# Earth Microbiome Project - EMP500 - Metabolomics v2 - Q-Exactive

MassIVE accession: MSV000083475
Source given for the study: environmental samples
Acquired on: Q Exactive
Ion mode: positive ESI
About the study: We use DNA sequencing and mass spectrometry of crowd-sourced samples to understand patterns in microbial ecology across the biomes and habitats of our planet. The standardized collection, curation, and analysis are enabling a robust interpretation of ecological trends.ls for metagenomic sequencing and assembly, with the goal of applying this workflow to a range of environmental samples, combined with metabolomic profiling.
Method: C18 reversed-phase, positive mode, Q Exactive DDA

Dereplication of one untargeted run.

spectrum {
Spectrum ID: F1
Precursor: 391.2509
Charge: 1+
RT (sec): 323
- 115.0575 (100) C6H11S+
- 327.1978 (24) C18H31O3S+ (loss of C2H8O2)
- 81.0702 (21) C6H9+
- 355.2636 (21)
- 149.0230 (15)
- 95.0854 (13) C7H11+
- 391.2510 (12) precursor
- 337.2521 (11)
- 93.0700 (10) C7H9+
- 121.1007 (10) C9H13+
- 109.1012 (10) C8H13+
- 373.2357 (9)
- 133.1011 (9) C10H13+
- 131.0850 (9) C10H11+
}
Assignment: Tentative composition C20H39O5S+. This ion alone may not settle the call.

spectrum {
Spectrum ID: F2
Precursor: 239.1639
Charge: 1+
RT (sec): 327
- 147.1166 (100) C11H15+ (loss of C3H8O3)
- 193.1221 (87) C12H17O2+ (loss of C2H6O)
- 175.1116 (77) C12H15O+ (loss of C2H8O2)
- 157.1011 (33)
- 133.1011 (26) C10H13+
- 91.0542 (19) C7H7+
- 165.1272 (19) C11H17O+ (loss of C3H6O2)
- 239.1628 (17) precursor
- 119.0855 (16) C9H11+
- 81.0700 (16) C6H9+
- 97.0647 (14) C6H9O+
- 105.0698 (14) C8H9+
- 67.0545 (11) C5H7+
- 149.0963 (11) C10H13O+ (loss of C4H10O2)
}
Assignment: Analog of Methyl jasmonate (CCC=CCC1C(=O)CCC1CC(=O)OC); mass difference +14.0157, +CH2. Likely C14H22O3, observed as [M+H]+. The scaffold is a hypothesis.

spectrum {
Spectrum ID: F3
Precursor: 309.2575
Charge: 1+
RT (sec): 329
- 309.2577 (100) precursor
- 145.1010 (47) C11H13+
- 143.0703 (27)
- 121.1009 (24) C9H13+
- 97.0648 (19)
- 119.0853 (18) C9H11+
- 95.0852 (17) C7H11+
- 149.1323 (14) C11H17+
- 107.0854 (14) C8H11+
- 201.1637 (14) C15H21+
- 227.1430 (14)
- 147.0803 (13)
- 147.1167 (12) C11H15+
- 215.1796 (12) C16H23+ (loss of C7H10)
}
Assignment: The ion is C23H33+. This ion alone may not settle the call.

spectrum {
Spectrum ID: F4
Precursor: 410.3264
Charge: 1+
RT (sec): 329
- 357.2786 (100) C24H37O2+ (loss of 2 H2O + NH3)
- 339.2682 (16) C24H35O+ (loss of H9NO3)
- 215.1792 (16) C16H23+
- 243.2086 (15)
- 135.1169 (15) C10H15+
- 195.1379 (13) C12H19O2+
- 175.1484 (13) C13H19+
- 95.0854 (12) C7H11+
- 321.2588 (12)
- 181.1226 (11) C11H17O2+
- 133.1010 (10) C10H13+
- 149.1312 (10)
- 81.0701 (10) C6H9+
- 229.1950 (9)
}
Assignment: [M+NH4]+ of C24H40O4. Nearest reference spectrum Deoxycholic acid, CC(CCC(=O)O)C1CCC2C3CCC4CC(O)CCC4(C)C3CC(O)C12C; the fit is partial, so an isomer is as likely. The spectrum does not separate it from ChenoDeoxyCholic acid (CC(CCC(=O)O)C1CCC2C3C(O)CC4CC(O)CCC4(C)C3CCC12C).

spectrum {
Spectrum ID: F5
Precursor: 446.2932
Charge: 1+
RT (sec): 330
- 446.2931 (100) precursor
- 330.1735 (35) C16H28NO4S+
- 428.2835 (30) C23H42NO4S+ (loss of H2O)
- 81.0700 (20) C6H9+
- 230.1206 (17) C11H20NO2S+
- 95.0853 (16) C7H11+
- 132.0114 (14) C4H6NO2S+
- 109.1013 (12) C8H13+
- 67.0545 (10) C5H7+
- 119.0854 (9) C9H11+
- 161.1328 (9) C12H17+
- 287.1316 (8) C14H23O4S+
- 93.0700 (8) C7H9+
- 146.0963 (7) C10H12N+
}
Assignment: Tentative composition C23H44NO5S+.

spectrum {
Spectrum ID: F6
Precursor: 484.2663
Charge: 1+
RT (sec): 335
- 299.2578 (100) C18H35O3+
- 57.0703 (14) C4H9+
- 95.0854 (11) C7H11+
- 71.0858 (11) C5H11+
- 81.0699 (9) C6H9+
- 85.1012 (8) C6H13+
- 109.1011 (7) C8H13+
- 69.0701 (7) C5H9+
- 83.0856 (6) C6H11+
- 57.0340 (5) C3H5O+
- 123.1166 (5) C9H15+
- 88.0392 (4) C3H6NO2+
- 97.1011 (4) C7H13+
- 111.1167 (4)
}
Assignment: The ion is C21H43NO9P+.

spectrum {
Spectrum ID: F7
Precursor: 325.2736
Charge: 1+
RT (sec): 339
- 279.2317 (100) C18H31O2+ (loss of C2H6O)
- 113.0960 (95) C7H13O+
- 85.1012 (82) C6H13+
- 95.0855 (67) C7H11+
- 81.0700 (62) C6H9+
- 133.1010 (51) C10H13+
- 67.0545 (47) C5H7+
- 261.2213 (39) C18H29O+ (loss of C2H8O2)
- 149.1324 (38) C11H17+
- 109.1012 (32) C8H13+
- 121.1011 (31) C9H13+
- 93.0699 (23) C7H9+
- 243.2104 (23) C18H27+ (loss of C2H10O3)
- 147.1167 (22) C11H15+
}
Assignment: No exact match. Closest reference: FA 18:1;O2 ([M+H-H2O]+ 297.2424), shifted by +28.0313 (+C2H4). Ion formula C20H37O3+. Most simply C2H4 more (chain two carbons longer, or two methyls), position undetermined. The scaffold is a hypothesis.

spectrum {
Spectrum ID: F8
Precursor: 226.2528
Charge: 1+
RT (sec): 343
- 226.2529 (100) precursor
- 69.0701 (15) C5H9+
- 83.0856 (13) C6H11+
- 97.1010 (10) C7H13+
- 55.0546 (7) C4H7+
- 57.0704 (6) C4H9+
- 71.0859 (4) C5H11+
- 67.0541 (3) C5H7+
- 91.0542 (3)
- 85.1012 (3) C6H13+
- 98.8893 (2)
}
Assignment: The ion is C15H32N+.

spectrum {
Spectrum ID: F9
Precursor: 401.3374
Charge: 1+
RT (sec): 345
- 115.0865 (100) C5H11N2O+
- 70.0654 (27) C4H8N+
- 401.3409 (17) precursor
- 95.0856 (14) C7H11+
- 383.3259 (12) C22H43N2O3+ (loss of H2O)
- 81.0698 (10) C6H9+
- 109.1012 (10) C8H13+
- 116.0704 (9) C5H10NO2+
- 365.3175 (9)
- 161.1322 (9) C12H17+
- 121.1010 (7) C9H13+
- 107.0856 (7) C8H11+
- 135.1165 (7) C10H15+
- 215.1794 (7) C16H23+
}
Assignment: Tentative composition C22H45N2O4+.

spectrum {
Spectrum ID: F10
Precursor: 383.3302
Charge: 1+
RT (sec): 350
- 383.3305 (100) precursor
- 109.1008 (27) C8H13+
- 81.0701 (25) C6H9+
- 95.0855 (23) C7H11+
- 255.2100 (21) C19H27+
- 241.1950 (20)
- 107.0854 (19) C8H11+
- 161.1325 (18) C12H17+
- 159.1170 (17) C12H15+
- 187.1477 (17) C14H19+
- 69.0702 (16) C5H9+
- 147.1162 (16) C11H15+
- 135.1167 (15) C10H15+
- 121.1012 (15) C9H13+
}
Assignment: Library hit: 24-oxocholesterol (LMST01010133); C27H44O2; [M+H-H2O]+; CC(C)C(=O)CCC(C)C1CCC2C3CC=C4CC(O)CCC4(C)C3CCC12C. Isomers are not excluded.

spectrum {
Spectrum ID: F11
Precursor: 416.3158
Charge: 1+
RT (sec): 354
- 76.0395 (100) C2H6NO2+
- 416.3159 (66) precursor
- 323.2732 (54) C24H35+ (loss of C2H7NO3)
- 341.2838 (42) C24H37O+ (loss of C2H5NO2)
- 135.1168 (23) C10H15+
- 81.0700 (20) C6H9+
- 121.1011 (20) C9H13+
- 95.0855 (19) C7H11+
- 107.0854 (19) C8H11+
- 149.1324 (17) C11H17+
- 85.0649 (17) C5H9O+
- 213.1636 (16) C16H21+
- 147.1168 (16) C11H15+
- 109.1012 (14) C8H13+
}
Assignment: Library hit: Glycolithocholic acid; C26H43NO4; [M+H-H2O]+; CC(CCC(=O)NCC(=O)O)C1CCC2C3CCC4CC(O)CCC4(C)C3CCC12C. No standard was run, so an isomer is possible.

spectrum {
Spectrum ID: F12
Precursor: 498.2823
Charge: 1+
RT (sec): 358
- 313.2735 (100) C19H37O3+
- 57.0704 (18) C4H9+
- 71.0858 (16) C5H11+
- 85.1012 (12) C6H13+
- 95.0855 (12) C7H11+
- 83.0856 (8) C6H11+
- 81.0700 (7) C6H9+
- 109.1011 (6) C8H13+
- 57.0340 (5) C3H5O+
- 88.0393 (5) C3H6NO2+
- 97.1013 (4)
- 69.0702 (4)
- 257.2473 (4)
- 67.0545 (3)
}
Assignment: The ion is C22H45NO9P+.

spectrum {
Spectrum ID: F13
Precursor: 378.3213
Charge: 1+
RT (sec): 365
- 73.0650 (100) C4H9O+
- 145.1219 (10) C8H17O2+
- 55.0547 (10) C4H7+
}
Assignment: The ion is C20H44NO5+.
Chance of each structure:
  1,6,11,16,21-pentaoxacyclopentacosane, C1CCOCCCCOCCCCOCCCCOCCCCOC1 as [M+NH4]+, p=0.49
  4-[4-[4-[4-(4-aminobutoxy)butoxy]butoxy]butoxy]butan-1-ol, NCCCCOCCCCOCCCCOCCCCOCCCCO as [M+H]+, p=0.06
  none of these, p=0.45

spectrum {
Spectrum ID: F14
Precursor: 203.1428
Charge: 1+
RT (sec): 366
- 203.1429 (100) precursor
- 185.1323 (22) C14H17+ (loss of H2O)
- 119.0855 (16) C9H11+ (loss of C5H8O)
- 175.1479 (14) C13H19+ (loss of CO)
- 143.0855 (6) C11H11+ (loss of C3H8O)
- 81.0700 (5) C6H9+
- 105.0698 (5) C8H9+ (loss of C6H10O)
- 117.0697 (5) C9H9+ (loss of C5H10O)
- 133.1009 (5) C10H13+ (loss of C4H6O)
- 93.0697 (4) C7H9+
- 135.0801 (4) C9H11O+ (loss of C5H8)
- 159.1167 (4) C12H15+ (loss of C2H4O)
- 91.0542 (4) C7H7+
- 95.0855 (4) C7H11+
}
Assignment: Level 3: related to the [M+H-H2O]+ ion of 3-(2-methylpropyl)-3a,4,5,6-tetrahydro-2-benzofuran-1(3h)-one, CC(C)CC1OC(=O)C2=CCCCC21, with +C2H2 (+26.0157 Da). That gives C14H19O+. Reads as C2H2 more (two carbons and a double bond). The scaffold is a hypothesis.

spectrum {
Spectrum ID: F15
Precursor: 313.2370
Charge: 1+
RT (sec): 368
- 221.1535 (100)
- 57.0703 (87) C4H9+
- 71.0858 (72) C5H11+
- 95.0854 (53) C7H11+
- 203.1430 (46)
- 85.1012 (44) C6H13+
- 175.1481 (37)
- 81.0700 (36) C6H9+
- 109.1011 (32) C8H13+
- 185.1323 (30)
- 93.0698 (27) C7H9+
- 83.0856 (25) C6H11+
- 69.0702 (25) C5H9+
- 57.0339 (24) C3H5O+
}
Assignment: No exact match. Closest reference: MG 12:0 ([M+H-H2O]+ 257.2111), shifted by +56.0262 (+C3H4O). Ion formula C18H33O4+. The link is tentative.

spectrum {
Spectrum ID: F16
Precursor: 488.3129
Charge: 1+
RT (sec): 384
- 334.3100 (100) C22H40NO+
- 316.2999 (72) C22H38N+
- 488.3131 (53) precursor
- 470.3028 (41) C25H45NO5P+ (loss of H2O)
- 81.0701 (24) C6H9+
- 95.0855 (22) C7H11+
- 67.0545 (21) C5H7+
- 93.0698 (17) C7H9+
- 107.0856 (15) C8H11+
- 121.1011 (12) C9H13+
- 119.0853 (11) C9H11+
- 414.2768 (10) C22H41NO4P+ (loss of C3H6O2)
- 84.0808 (10) C5H10N+
- 155.0100 (10) C3H8O5P+
}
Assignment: Likely formula C25H46NO6P ([M+H]+, ion C25H47NO6P+).
Chance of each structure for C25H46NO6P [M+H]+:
  CCCCCC=CCC=CCC=CCC=CCCCCNCCOP(=O)(O)OCC(O)CO (in silico), p=0.14
  CCCCCC=CCC=CCCCCCCCCC#COCC(O)COP(=O)(O)OCCN, p=0.06
  none of these, p=0.80

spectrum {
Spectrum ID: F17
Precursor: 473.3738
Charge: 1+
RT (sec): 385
- 473.3734 (100) precursor
- 302.2841 (22) C21H36N+
- 84.0808 (18) C5H10N+
- 130.0861 (9) C6H12NO2+
- 86.0964 (5) C5H12N+
- 126.0914 (4) C7H12NO+
- 128.1069 (4) C7H14NO+
- 429.3836 (3) C28H49N2O+ (loss of CO2)
- 60.0449 (2) C2H6NO+
- 431.3624 (2) C27H47N2O2+ (loss of C2H2O)
- 386.3422 (2) C26H44NO+ (loss of C3H5NO2)
- 172.0966 (2) C8H14NO3+
- 85.0647 (2) C5H9O+
- 67.0545 (1) C5H7+
}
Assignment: Likely formula C29H48N2O3 ([M+H]+, ion C29H49N2O3+).
Chance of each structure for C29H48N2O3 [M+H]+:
  CC(=O)NC(CCCCN=C(C)C1CCC2C3CCC4CCCCC4(C)C3CCC12C)C(=O)O (in silico), p=0.17
  CC(=O)NC(CCCCNC=CC1CCC2C3CCC4CCCCC4(C)C3CCC12C)C(=O)O (in silico), p=0.03
  none of these, p=0.80

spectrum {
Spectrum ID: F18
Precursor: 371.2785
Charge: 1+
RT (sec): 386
- 371.2767 (100) precursor
- 95.0856 (26) C7H11+
- 279.2314 (26) C18H31O2+ (loss of C3H8O3)
- 81.0700 (23) C6H9+
- 67.0544 (19) C5H7+
- 109.1012 (18) C8H13+
- 353.2683 (17)
- 261.2207 (17) C18H29O+
- 135.1166 (12) C10H15+
- 107.0855 (12) C8H11+
- 69.0702 (12) C5H9+
- 97.1012 (10) C7H13+
- 158.0964 (9)
- 125.0958 (8) C8H13O+
}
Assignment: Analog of MG 18:3; mass difference +18.0106, +H2O. Ion formula C21H39O5+. The formula is firmer than the structure.

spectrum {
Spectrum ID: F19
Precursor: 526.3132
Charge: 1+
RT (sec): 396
- 341.3047 (100) C21H41O3+
- 57.0703 (20) C4H9+
- 71.0858 (16) C5H11+
- 85.1012 (10) C6H13+
- 95.0855 (9) C7H11+
- 81.0699 (6) C6H9+
- 97.1011 (5) C7H13+
- 83.0857 (5) C6H11+
- 88.0394 (5) C3H6NO2+
- 109.1013 (5) C8H13+
- 57.0340 (4) C3H5O+
- 69.0702 (4)
- 285.2784 (3)
- 67.0545 (3)
}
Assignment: The ion is C24H49NO9P+. Class: Glycerophospholipids.

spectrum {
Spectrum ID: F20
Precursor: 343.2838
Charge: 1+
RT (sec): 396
- 279.2316 (100) C18H31O2+ (loss of C2H8O2)
- 95.0855 (78) C7H11+
- 81.0700 (56) C6H9+
- 109.1009 (41) C8H13+
- 67.0546 (38) C5H7+
- 261.2208 (35) C18H29O+ (loss of C2H10O3)
- 121.1012 (32) C9H13+
- 163.0753 (28)
- 123.1166 (26) C9H15+
- 105.0333 (22) C7H5O+
- 135.1166 (19) C10H15+
- 69.0701 (18) C5H9+
- 243.2107 (16) C18H27+
- 83.0857 (16) C6H11+
}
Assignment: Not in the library, but it fragments like FA 18:1;O2 offset by +28.0313 = +C2H4. So [M+H]+ of C20H38O4. The scaffold is a hypothesis.

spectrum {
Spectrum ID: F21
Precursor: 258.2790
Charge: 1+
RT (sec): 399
- 258.2791 (100) precursor
- 57.0703 (45) C4H9+
- 71.0858 (33) C5H11+
- 85.1012 (25) C6H13+
- 148.1201 (3)
- 83.0858 (3) C6H11+
- 69.0701 (3) C5H9+
- 55.0546 (3) C4H7+
- 97.1013 (3) C7H13+
- 182.0079 (2)
- 235.7732 (2)
- 91.0540 (2)
- 149.1515 (2)
}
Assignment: The ion is C16H36NO+.

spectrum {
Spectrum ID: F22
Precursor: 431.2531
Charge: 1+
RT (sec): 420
- 431.2529 (100) precursor
- 205.0235 (15) C5H11NaO5P+
- 323.2558 (11) C18H36NaO3+
- 148.9975 (9) C2H7NaO4P+
- 367.3041 (3)
- 166.0531 (3)
- 74.0240 (2)
- 385.2107 (2) C18H35NaO5P+ (loss of C2H6O)
- 83.0858 (1) C6H11+
- 75.0266 (1)
- 405.7809 (1)
- 57.0704 (1) C4H9+
- 95.0852 (1) C7H11+
- 110.1268 (1)
}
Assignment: Likely formula C20H41O6P ([M+Na]+, ion C20H41NaO6P+).

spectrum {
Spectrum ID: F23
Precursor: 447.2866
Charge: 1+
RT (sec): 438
- 183.0416 (100) C10H8NaO2+
- 155.0104 (95)
- 98.9841 (56)
- 81.0701 (21) C6H9+
- 95.0853 (21) C7H11+
- 127.0155 (20) C7H4NaO+
- 67.0545 (13) C5H7+
- 83.0856 (13) C6H11+
- 135.1161 (11) C10H15+
- 107.0856 (10) C8H11+
- 109.1016 (9) C8H13+
- 200.9834 (9)
- 57.0338 (8) C3H5O+
- 114.9427 (7)
}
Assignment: The ion is C28H40NaO3+. This ion alone may not settle the call.

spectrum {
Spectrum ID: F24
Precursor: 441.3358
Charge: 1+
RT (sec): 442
- 441.3305 (100)
- 95.0855 (52) C7H11+
- 109.1012 (40) C8H13+
- 121.1012 (33) C9H13+
- 69.0702 (28) C5H9+
- 81.0700 (27) C6H9+
- 107.0856 (26) C8H11+
- 133.1011 (26) C10H13+
- 135.1167 (23) C10H15+
- 147.1167 (23) C11H15+
- 83.0855 (21) C6H11+
- 423.3203 (20)
- 119.0854 (19) C9H11+
- 123.1169 (18) C9H15+
}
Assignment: Level 3: related to the [M+H-H2O]+ ion of Trametenolic acid, CC(C)=CCCC(C(=O)O)C1CCC2(C)C3=C(CCC12C)C1(C)CCC(O)C(C)(C)C1CC3, with +O -CH2 (+1.9793 Da). That gives C29H45O3+. The scaffold is a hypothesis.

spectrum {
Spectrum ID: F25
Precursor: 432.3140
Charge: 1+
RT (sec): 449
- 166.0532 (100) C5H12NO3S+
- 368.3156 (93) C22H42NO3+ (loss of CH4OS)
- 74.0239 (45) C2H4NO2+
- 56.0500 (38) C3H6N+
- 75.0266 (29) C3H7S+
- 149.0267 (19) C5H9O3S+
- 322.3104 (14) C21H40NO+
- 102.0550 (7) C4H8NO2+
- 432.3107 (5) precursor
- 57.0704 (4)
- 120.0480 (2)
- 160.8747 (2)
- 378.0889 (2)
- 148.0426 (2)
}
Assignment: Likely formula C23H45NO4S ([M+H]+, ion C23H46NO4S+).
Chance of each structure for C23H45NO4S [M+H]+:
  4-methylsulfinyl-2-(octadecanoylamino)butanoic acid, CCCCCCCCCCCCCCCCCC(=O)NC(CCS(C)=O)C(=O)O (in silico), p=0.17
  none of these, p=0.83

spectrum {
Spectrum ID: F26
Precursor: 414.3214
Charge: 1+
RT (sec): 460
- 148.0602 (100) C5H10NO4+
- 130.0497 (91) C5H8NO3+
- 84.0445 (39) C4H6NO+
- 102.0549 (30) C4H8NO2+
- 119.0853 (8) C9H11+
- 95.0856 (8) C7H11+
- 71.0858 (6)
- 57.0702 (6)
- 81.0702 (5) C6H9+
- 85.1013 (5) C6H13+
- 69.0704 (4)
- 109.1011 (3) C8H13+
- 83.0859 (3) C6H11+
- 383.2124 (3)
}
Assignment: Glu-C18:0, C23H43NO5, [M+H]+, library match (level 2). SMILES CCCCCCCCCCCCCCCCCC(=O)NC(CCC(=O)O)C(=O)O The spectrum does not place double bonds or branches.

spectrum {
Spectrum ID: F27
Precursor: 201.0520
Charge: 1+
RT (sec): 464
- 98.9841 (100) H4O4P+
- 127.0154 (49) C2H8O4P+ (loss of C3H6O2)
- 145.1007 (4)
- 159.1168 (4)
- 116.9947 (3)
- 57.0339 (3)
}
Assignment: Likely formula C5H13O6P ([M+H]+, ion C5H14O6P+).
Chance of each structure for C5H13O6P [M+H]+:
  2,3-dihydroxypropyl ethyl hydrogen phosphate, CCOP(=O)(O)OCC(O)CO, p=0.39
  1,3-dihydroxypropan-2-yl ethyl hydrogen phosphate, CCOP(=O)(O)OC(CO)CO, p=0.19
  none of these, p=0.42

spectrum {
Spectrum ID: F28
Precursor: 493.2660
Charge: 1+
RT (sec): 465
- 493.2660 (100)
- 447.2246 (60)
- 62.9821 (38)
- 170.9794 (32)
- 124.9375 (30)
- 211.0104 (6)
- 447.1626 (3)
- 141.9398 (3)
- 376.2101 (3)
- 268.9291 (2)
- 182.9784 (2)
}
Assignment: Unassigned.

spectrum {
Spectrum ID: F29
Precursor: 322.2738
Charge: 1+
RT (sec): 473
- 322.2737 (100) precursor
- 69.0702 (18) C5H9+
- 151.1111 (16) C10H15O+
- 81.0701 (15) C6H9+
- 93.0698 (15) C7H9+
- 95.0854 (14) C7H11+
- 277.2162 (14) C18H29O2+ (loss of C2H7N)
- 67.0545 (13) C5H7+
- 138.1281 (12) C9H16N+
- 79.0543 (10) C6H7+
- 55.0546 (9) C4H7+
- 107.0854 (8) C8H11+
- 109.1009 (8) C8H13+
- 99.0803 (8) C6H11O+
}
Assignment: The ion is C20H36NO2+.

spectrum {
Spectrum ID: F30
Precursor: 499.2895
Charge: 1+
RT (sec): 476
- 57.0703 (100) C4H9+
- 85.0647 (16) C5H9O+
- 127.0383 (6) C6H7O3+
- 481.3265 (6)
- 109.0281 (5) C6H5O2+
- 152.1311 (3)
- 81.0331 (2)
- 211.0949 (2)
- 155.0475 (2)
- 199.0863 (2)
- 266.9104 (2)
}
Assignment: The ion is C26H43O9+.
Chance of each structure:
  CC(C)(C)C(=O)OCC(O)C1OC(OC(=O)C(C)(C)C)C(OC(=O)C(C)(C)C)C1OC(=O)C(C)(C)C as [M+H-H2O]+, p=0.18
  CCC(C)C(=O)OCC1OC(O)C(OC(=O)C(C)CC)C(OC(=O)C(C)CC)C1OC(=O)C(C)CC as [M+H-H2O]+, p=0.10
  CC(C)(C)C(=O)OCC1OC(O)C(OC(=O)C(C)(C)C)C(OC(=O)C(C)(C)C)C1OC(=O)C(C)(C)C as [M+H-H2O]+, p=0.10
  CC(C)(C)C(=O)OCC1OC=C(OC(=O)C(C)(C)C)C(OC(=O)C(C)(C)C)C1OC(=O)C(C)(C)C as [M+H]+, p=0.09
  CC(C)(C)C(=O)OCC(O)C(OC(=O)C(C)(C)C)C(OC(=O)C(C)(C)C)C(C=O)OC(=O)C(C)(C)C as [M+H-H2O]+, p=0.05
  none of these, p=0.48

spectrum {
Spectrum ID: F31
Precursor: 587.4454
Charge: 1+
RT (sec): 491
- 119.0855 (100) C9H11+
- 221.1535 (100) C14H21O2+
- 165.0909 (80) C10H13O2+
- 133.1011 (77) C10H13+
- 175.1481 (72) C13H19+
- 95.0854 (64) C7H11+
- 107.0855 (64) C8H11+
- 121.1012 (60) C9H13+
- 207.1378 (59) C13H19O2+
- 81.0701 (58) C6H9+
- 145.1011 (56) C11H13+
- 587.4474 (55) precursor
- 105.0698 (54) C8H9+
- 93.0699 (51) C7H9+
}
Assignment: Tentative composition C40H59O3+. This ion alone may not settle the call.

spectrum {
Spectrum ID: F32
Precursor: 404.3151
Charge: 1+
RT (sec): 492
- 120.0807 (100) C8H10N+
- 166.0862 (69) C9H12NO2+
- 404.3129 (22) precursor
- 57.0703 (4) C4H9+
}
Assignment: [M+H]+, C25H41NO3, C(CCCCCCCC)CCCCCCC(=O)NC(Cc1ccccc1)C(=O)O, Phe-C16:0 [level 2] Ambiguous: FA 16:0 amide of phenylalanine fits too.

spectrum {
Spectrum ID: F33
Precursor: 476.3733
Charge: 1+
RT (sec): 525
- 136.0756 (100) C8H10NO+
- 210.1123 (37) C11H16NO3+
- 193.0858 (20) C11H13O3+
- 151.0754 (9) C9H11O2+
- 119.0491 (4) C8H7O+
- 147.0440 (2) C9H7O2+
- 402.3369 (2) C26H44NO2+ (loss of C3H6O2)
}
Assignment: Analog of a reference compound (CCCCCCCCCCCCCCCCCC(=O)NC(Cc1ccc(O)cc1)C(=O)O); mass difference +28.0313, +C2H4. Ion C29H50NO4+, neutral C29H49NO4. Suggests C2H4 more (chain two carbons longer, or two methyls).
